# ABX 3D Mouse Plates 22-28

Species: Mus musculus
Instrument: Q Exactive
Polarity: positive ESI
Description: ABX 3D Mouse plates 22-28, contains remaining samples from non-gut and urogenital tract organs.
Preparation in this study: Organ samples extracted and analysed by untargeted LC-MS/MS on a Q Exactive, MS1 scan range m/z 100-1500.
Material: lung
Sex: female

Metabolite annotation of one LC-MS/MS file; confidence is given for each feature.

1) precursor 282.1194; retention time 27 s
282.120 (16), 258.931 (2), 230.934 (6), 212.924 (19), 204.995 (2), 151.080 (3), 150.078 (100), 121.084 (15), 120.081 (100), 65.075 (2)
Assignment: Composition C11H16N5O4+; not identified further.
Fragment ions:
- 120.081 = C8H10N+
- 150.078 = C6H8N5+
- 282.120 = C11H16N5O4+ (precursor)

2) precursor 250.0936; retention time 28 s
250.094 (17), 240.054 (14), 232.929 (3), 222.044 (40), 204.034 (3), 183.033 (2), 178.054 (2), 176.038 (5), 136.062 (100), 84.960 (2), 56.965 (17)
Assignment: Composition C10H12N5O3+; not identified further. This ion alone may not settle the call.
Fragment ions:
- 136.062 = C5H6N5+
- 250.094 = C10H12N5O3+ (precursor)

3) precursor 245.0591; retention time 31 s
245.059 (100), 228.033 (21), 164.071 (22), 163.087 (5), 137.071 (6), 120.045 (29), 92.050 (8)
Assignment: Ion C9H13N2O4S+, likely [M+H]+ of C9H12N2O4S; structure open.
Fragment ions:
- 92.050 = C6H6N+
- 120.045 = C7H6NO+
- 137.071 = C7H9N2O+
- 163.087 = C9H11N2O+
- 164.071 = C9H10NO2+
- 228.033 = C9H10NO4S+
- 245.059 = C9H13N2O4S+ (precursor)

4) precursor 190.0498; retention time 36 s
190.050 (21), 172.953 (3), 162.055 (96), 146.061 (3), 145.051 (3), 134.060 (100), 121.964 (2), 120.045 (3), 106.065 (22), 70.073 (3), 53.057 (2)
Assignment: Composition C10H8NO3+; not identified further.
Fragment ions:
- 106.065 = C7H8N+
- 134.060 = C8H8NO+
- 162.055 = C9H8NO2+
- 190.050 = C10H8NO3+ (precursor)

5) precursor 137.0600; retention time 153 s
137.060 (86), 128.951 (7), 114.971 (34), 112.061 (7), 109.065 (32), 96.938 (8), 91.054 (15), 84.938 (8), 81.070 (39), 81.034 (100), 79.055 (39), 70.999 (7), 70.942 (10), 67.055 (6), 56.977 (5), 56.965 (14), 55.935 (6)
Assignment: Composition C8H9O2+; not identified further.
Chance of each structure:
- alpha-Methyl-2-furanacrolein, CC(C=O)=Cc1ccco1 as [M+H]+ (0.12)
- Furfuryl propionate, CCC(=O)OCc1ccco1 as [M+H-H2O]+ (0.04)
- 3-(3-Furanyl)-2-methyl-2-propenal, CC(C=O)=Cc1ccoc1 as [M+H]+ (0.03)
- other (0.81)
Fragment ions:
- 67.055 = C5H7+
- 79.055 = C6H7+
- 81.034 = C5H5O+
- 81.070 = C6H9+
- 91.054 = C7H7+
- 109.065 = C7H9O+
- 137.060 = C8H9O2+ (precursor)

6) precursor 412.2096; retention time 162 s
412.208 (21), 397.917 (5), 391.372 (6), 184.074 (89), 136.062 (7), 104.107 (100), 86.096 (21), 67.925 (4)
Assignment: Ion C17H35NO8P+, likely [M+H]+ of C17H34NO8P; structure open.
Fragment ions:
- 86.096 = C5H12N+
- 104.107 = C5H14NO+
- 184.074 = C5H15NO4P+
- 412.208 = C17H35NO8P+ (precursor)

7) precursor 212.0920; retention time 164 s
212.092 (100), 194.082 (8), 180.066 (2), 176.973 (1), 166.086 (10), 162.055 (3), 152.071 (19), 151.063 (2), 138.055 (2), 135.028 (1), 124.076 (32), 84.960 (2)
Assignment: Ion C10H14NO4+, likely [M+H]+ of C10H13NO4; structure open.
Fragment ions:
- 124.076 = C7H10NO+
- 138.055 = C7H8NO2+
- 152.071 = C8H10NO2+
- 162.055 = C9H8NO2+
- 166.086 = C9H12NO2+
- 180.066 = C9H10NO3+
- 194.082 = C10H12NO3+
- 212.092 = C10H14NO4+ (precursor)

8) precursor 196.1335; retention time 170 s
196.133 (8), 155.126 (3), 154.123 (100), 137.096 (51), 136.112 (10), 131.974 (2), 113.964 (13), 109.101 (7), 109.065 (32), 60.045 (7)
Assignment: Composition C11H18NO2+; not identified further.
Fragment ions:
- 60.045 = C2H6NO+
- 109.065 = C7H9O+
- 109.101 = C8H13+
- 136.112 = C9H14N+
- 137.096 = C9H13O+
- 154.123 = C9H16NO+
- 196.133 = C11H18NO2+ (precursor)

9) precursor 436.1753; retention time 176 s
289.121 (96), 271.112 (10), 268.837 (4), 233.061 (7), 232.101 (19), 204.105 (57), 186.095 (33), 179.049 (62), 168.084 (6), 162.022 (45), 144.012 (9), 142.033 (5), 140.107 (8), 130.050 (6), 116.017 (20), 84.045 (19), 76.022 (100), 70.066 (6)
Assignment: Ion C17H30N3O8S+, likely [M+H]+ of C17H29N3O8S; structure open.
Chance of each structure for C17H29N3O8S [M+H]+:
- CCCC(O)C(CC=O)SCC(NC(=O)CCC(N)C(=O)O)C(=O)NCC(=O)O (0.30)
- CCCCCC(O)C(=O)NC(CCC(=O)NC(CS)C(=O)NCC(=O)O)C(=O)O (in silico) (0.03)
- other (0.67)
Fragment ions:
- 70.066 = C4H8N+
- 76.022 = C2H6NS+
- 84.045 = C4H6NO+
- 116.017 = C4H6NOS+
- 130.050 = C5H8NO3+
- 140.107 = C8H14NO+
- 142.033 = C6H8NOS+
- 144.012 = C5H6NO2S+
- 162.022 = C5H8NO3S+
- 168.084 = C9H14NS+
- 186.095 = C9H16NOS+
- 204.105 = C9H18NO2S+
- 232.101 = C10H18NO3S+
- 271.112 = C12H19N2O3S+
- 289.121 = C12H21N2O4S+

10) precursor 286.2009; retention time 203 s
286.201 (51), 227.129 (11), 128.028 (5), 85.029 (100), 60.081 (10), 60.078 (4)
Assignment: acylcarnitine; CAR 8:1; C15H27NO4; [M+H]+.
Fragment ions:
- 60.081 = C3H10N+
- 85.029 = C4H5O2+
- 227.129 = C12H19O4+
- 286.201 = C15H28NO4+ (precursor)

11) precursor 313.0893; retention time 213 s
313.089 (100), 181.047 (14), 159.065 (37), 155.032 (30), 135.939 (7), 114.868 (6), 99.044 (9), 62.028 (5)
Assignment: Ion C12H18NaO8+, likely [M+Na]+ of C12H18O8; structure open.
Chance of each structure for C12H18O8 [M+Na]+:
- COC(=O)CCC(=O)OCCOC(=O)CCC(=O)OC (0.17)
- 2-(2-acetyloxypropanoyloxy)ethyl 2-acetyloxypropanoate, CC(=O)OC(C)C(=O)OCCOC(=O)C(C)OC(C)=O (0.11)
- 2,3-diacetyloxypropyl 2-acetyloxypropanoate, CC(=O)OCC(COC(=O)C(C)OC(C)=O)OC(C)=O (0.10)
- 2-(3-acetyloxypropanoyloxy)ethyl 3-acetyloxypropanoate, CC(=O)OCCC(=O)OCCOC(=O)CCOC(C)=O (0.09)
- other (0.53)
Fragment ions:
- 99.044 = C5H7O2+
- 155.032 = C5H8NaO4+
- 159.065 = C7H11O4+
- 181.047 = C7H10NaO4+
- 313.089 = C12H18NaO8+ (precursor)

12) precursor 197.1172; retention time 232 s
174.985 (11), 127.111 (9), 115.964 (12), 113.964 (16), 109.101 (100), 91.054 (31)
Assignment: Composition C11H17O3+; not identified further.
Fragment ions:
- 91.054 = C7H7+
- 109.101 = C8H13+
- 127.111 = C8H15O+
